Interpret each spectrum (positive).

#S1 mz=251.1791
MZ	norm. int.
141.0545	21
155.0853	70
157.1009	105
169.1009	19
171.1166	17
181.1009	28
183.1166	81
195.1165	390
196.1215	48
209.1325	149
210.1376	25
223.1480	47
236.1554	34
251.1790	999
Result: The ion is C19H23+. Confidence 0.99. Eluted at 575 s.
Peaks: 251.1790 precursor | 223.1480 C17H19+ (C2H4 lost) | 209.1325 C16H17+ (C3H6 lost) | 195.1165 C15H15+ (C4H8 lost) | 183.1166 C14H15+ (C5H8 lost) | 181.1009 C14H13+ (C5H10 lost) | 171.1166 C13H15+ (C6H8 lost) | 169.1009 C13H13+ (C6H10 lost) | 157.1009 C12H13+ (C7H10 lost) | 155.0853 C12H11+ (C7H12 lost)

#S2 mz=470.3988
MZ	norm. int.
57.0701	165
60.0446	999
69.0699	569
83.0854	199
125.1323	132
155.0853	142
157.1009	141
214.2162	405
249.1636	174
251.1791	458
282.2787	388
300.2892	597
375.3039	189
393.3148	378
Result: Tentative composition C31H52NO2+. Confidence 0.57. Eluted at 576 s.
Peaks: 393.3148 C28H41O+ (C3H11NO lost) | 375.3039 C28H39+ (C3H13NO2 lost) | 300.2892 C18H38NO2+ (C13H14 lost) | 282.2787 C18H36NO+ (C13H16O lost) | 251.1791 C19H23+ | 249.1636 C19H21+ | 214.2162 C13H28NO+ | 157.1009 C12H13+ | 155.0853 C12H11+ | 125.1323 C9H17+ | 83.0854 C6H11+ | 69.0699 C5H9+ | 60.0446 C2H6NO+ | 57.0701 C4H9+

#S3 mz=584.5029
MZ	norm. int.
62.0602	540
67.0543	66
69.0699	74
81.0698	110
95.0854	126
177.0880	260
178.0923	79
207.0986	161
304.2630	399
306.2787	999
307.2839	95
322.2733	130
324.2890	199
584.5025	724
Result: Tentative composition C38H66NO3+. Confidence 0.71. Eluted at 580 s.
Chance of each structure for C38H65NO3 [M+H]+: 10% CCC=CCC=CCC=CCCCCCCCC(=O)OCCNC(=O)CCCCCCCC=CCC=CCCCCC (in silico) | 5% CCC=CCC=CCC=CCCCCCCCC(=O)N(CCO)C(=O)CCCCCCCC=CCC=CCCCCC (in silico) | 85% other
Peaks: 584.5025 precursor | 324.2890 C20H38NO2+ | 322.2733 C20H36NO2+ | 306.2787 C20H36NO+ | 304.2630 C20H34NO+ | 95.0854 C7H11+ | 81.0698 C6H9+ | 69.0699 C5H9+ | 67.0543 C5H7+ | 62.0602 C2H8NO+

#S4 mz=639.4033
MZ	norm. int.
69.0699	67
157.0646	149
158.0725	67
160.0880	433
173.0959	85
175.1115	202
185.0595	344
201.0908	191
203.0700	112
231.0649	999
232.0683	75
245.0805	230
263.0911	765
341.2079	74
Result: No confident match or formula. Eluted at 586 s.

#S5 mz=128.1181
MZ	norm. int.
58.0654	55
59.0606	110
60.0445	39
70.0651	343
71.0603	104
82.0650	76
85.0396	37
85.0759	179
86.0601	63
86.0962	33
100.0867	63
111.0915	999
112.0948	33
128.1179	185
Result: The ion is C6H14N3+. Confidence 1.00. Eluted at 587 s.
Chance of each structure for C6H13N3 [M+H]+: 10% 2-(2-methyl-4,5-dihydroimidazol-1-yl)ethanamine, CC1=NCCN1CCN | 90% other
Peaks: 128.1179 precursor | 111.0915 C6H11N2+ (NH3 lost) | 100.0867 C4H10N3+ (C2H4 lost) | 85.0759 C4H9N2+ (C2H5N lost) | 82.0650 C5H8N+ (CH6N2 lost) | 71.0603 C3H7N2+ (C3H7N lost) | 70.0651 C4H8N+ (C2H6N2 lost) | 59.0606 C2H7N2+ (C4H7N lost) | 58.0654 C3H8N+ (C3H6N2 lost)

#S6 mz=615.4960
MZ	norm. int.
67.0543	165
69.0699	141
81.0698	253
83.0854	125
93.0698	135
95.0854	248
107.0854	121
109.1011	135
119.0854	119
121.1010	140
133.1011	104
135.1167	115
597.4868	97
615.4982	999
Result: The ion is C39H67O5+. Likely class: Glycerolipids. Confidence 0.99. Eluted at 592 s.
Peaks: 615.4982 precursor | 597.4868 C39H65O4+ (H2O lost) | 135.1167 C10H15+ | 133.1011 C10H13+ | 119.0854 C9H11+ | 109.1011 C8H13+ | 107.0854 C8H11+ | 95.0854 C7H11+ | 93.0698 C7H9+ | 83.0854 C6H11+ | 81.0698 C6H9+ | 69.0699 C5H9+ | 67.0543 C5H7+

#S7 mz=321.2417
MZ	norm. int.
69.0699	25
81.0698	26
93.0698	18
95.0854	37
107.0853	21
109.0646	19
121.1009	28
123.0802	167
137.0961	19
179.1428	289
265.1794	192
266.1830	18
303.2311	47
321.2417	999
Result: The ion is C20H33O3+. May be an in-source fragment. Confidence 1.00. Eluted at 595 s.
Peaks: 321.2417 precursor | 303.2311 C20H31O2+ (H2O lost) | 265.1794 C16H25O3+ (C4H8 lost) | 179.1428 C12H19O+ (C8H14O2 lost) | 137.0961 C9H13O+ (C11H20O2 lost) | 123.0802 C8H11O+ (C12H22O2 lost) | 109.0646 C7H9O+ | 107.0853 C8H11+ | 95.0854 C7H11+ | 93.0698 C7H9+ | 81.0698 C6H9+ | 69.0699 C5H9+

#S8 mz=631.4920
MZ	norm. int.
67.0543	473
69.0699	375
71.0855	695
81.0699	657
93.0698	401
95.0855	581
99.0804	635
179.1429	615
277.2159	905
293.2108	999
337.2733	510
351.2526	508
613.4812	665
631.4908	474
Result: The ion is C39H67O6+. Likely class: Glycerolipids. Confidence 0.97. Eluted at 596 s.
Peaks: 631.4908 precursor | 613.4812 C39H65O5+ (H2O lost) | 351.2526 C21H35O4+ | 337.2733 C21H37O3+ | 293.2108 C18H29O3+ | 277.2159 C18H29O2+ | 179.1429 C12H19O+ | 99.0804 C6H11O+ | 95.0855 C7H11+ | 93.0698 C7H9+ | 81.0699 C6H9+ | 71.0855 C5H11+ | 69.0699 C5H9+ | 67.0543 C5H7+

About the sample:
Organism: Alternaria
Instrument: Q Exactive
Preparation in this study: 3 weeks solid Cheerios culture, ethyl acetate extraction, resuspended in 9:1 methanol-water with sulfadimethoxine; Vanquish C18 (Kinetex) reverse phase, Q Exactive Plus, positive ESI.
Time: 3 weeks
Material: fungal culture extract
Method: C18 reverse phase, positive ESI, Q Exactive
Extract: ethyl acetate
Project: Chemical and Genetic Fungal Diversity
Repository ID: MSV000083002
